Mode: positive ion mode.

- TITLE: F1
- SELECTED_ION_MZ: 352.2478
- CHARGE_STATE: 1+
352.246 <508> precursor;
74.097 <1000> C4H12N+
-> Ion formula C20H34NO4+; adduct and structure open. Estimated probability 0.95. Elutes at 575 s.

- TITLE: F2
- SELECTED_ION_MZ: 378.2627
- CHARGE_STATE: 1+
361.345 <73>;
343.232 <124>;
343.086 <71>;
340.025 <53>;
325.215 <126> C22H29O2+ loss of 2 H2O + NH3;
317.965 <51>;
295.203 <65>;
295.161 <82>;
257.970 <138>;
257.926 <199>;
256.971 <127>;
256.956 <76>;
219.094 <42>;
218.072 <56>;
196.948 <54>;
149.025 <175>;
102.128 <125> C6H16N+;
100.113 <1000> C6H14N+;
83.087 <94>
-> Ion formula C22H36NO4+; adduct and structure open. Estimated probability 0.93. Elutes at 664 s.

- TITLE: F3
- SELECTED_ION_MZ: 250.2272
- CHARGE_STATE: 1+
250.227 <1000> precursor;
208.180 <567> C12H22N3+ loss of C3H6;
167.154 <63> C10H19N2+ loss of C5H9N;
166.133 <482> C9H16N3+ loss of C6H12;
132.140 <38>;
124.086 <315> C6H10N3+ loss of C9H18;
123.080 <27>;
107.062 <24>
-> Ion C15H28N3+, likely [M+H]+ of C15H27N3; structure open. Estimated probability 0.86. Elutes at 568 s.

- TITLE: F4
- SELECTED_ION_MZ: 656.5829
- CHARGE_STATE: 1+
656.579 <1000> precursor;
591.374 <30>;
495.439 <167> C31H59O4+ loss of C8H19NO2;
467.409 <167> C29H55O4+ loss of C10H23NO2;
439.378 <734> C27H51O4+;
411.346 <193> C25H47O4+;
383.315 <151> C23H43O4+
-> Level 3: TG 36:0 | C39H74O6 | [M+NH4]+. Elutes at 522 s.

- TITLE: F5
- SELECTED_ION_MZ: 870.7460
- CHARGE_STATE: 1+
870.750 <1000> precursor;
853.725 <90> C55H97O6+ loss of NH3;
835.729 <6>;
614.901 <29>;
613.893 <24>;
601.512 <7>;
599.503 <85> C39H67O4+;
597.488 <97> C39H65O4+;
577.516 <6> C37H69O4+;
575.501 <143> C37H67O4+;
573.489 <152> C37H65O4+;
571.471 <36> C37H63O4+;
566.810 <63>;
565.802 <46>;
261.220 <12> C18H29O+
-> Ion C55H100NO6+, likely [M+NH4]+ of C55H96O6; structure open. Likely class: Glycerolipids. Estimated probability 0.95. Elutes at 602 s.

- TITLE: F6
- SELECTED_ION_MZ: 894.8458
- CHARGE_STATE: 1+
894.844 <1000> precursor;
607.563 <988> C39H75O4+;
579.532 <580> C37H71O4+
-> Ion C56H112NO6+, likely [M+NH4]+ of C56H108O6; structure open. Likely class: Glycerolipids. Estimated probability 1.00. Elutes at 666 s.

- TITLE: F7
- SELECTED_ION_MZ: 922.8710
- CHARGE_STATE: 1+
922.878 <1000> precursor;
677.643 <81> C44H85O4+;
663.627 <129> C43H83O4+;
649.612 <214> C42H81O4+;
635.592 <81> C41H79O4+;
621.580 <73> C40H77O4+;
607.565 <112> C39H75O4+;
593.551 <9> C38H73O4+;
551.501 <29> C35H67O4+;
537.486 <77> C34H65O4+;
523.470 <45> C33H63O4+
-> Ion C58H116NO6+, likely [M+NH4]+ of C58H112O6; structure open. Likely class: Glycerolipids. Estimated probability 0.98. Elutes at 683 s.

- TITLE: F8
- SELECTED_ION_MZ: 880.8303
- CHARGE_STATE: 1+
880.827 <1000> precursor;
607.563 <553> C39H75O4+;
593.547 <199> C38H73O4+;
579.531 <898> C37H71O4+
-> Ion C55H110NO6+, likely [M+NH4]+ of C55H106O6; structure open. Likely class: Glycerolipids. Estimated probability 1.00. Elutes at 659 s.

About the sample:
Study design: Untargeted lipidomics compares hepatic lipid profiles of wild type and knockout mice fed a high fat diet for 10 weeks. Each sample pooled liver tissue from three mice of the same group.
Sample metadata: material: lipid standards; run type: standard; method: QTOF positive mode
Dataset: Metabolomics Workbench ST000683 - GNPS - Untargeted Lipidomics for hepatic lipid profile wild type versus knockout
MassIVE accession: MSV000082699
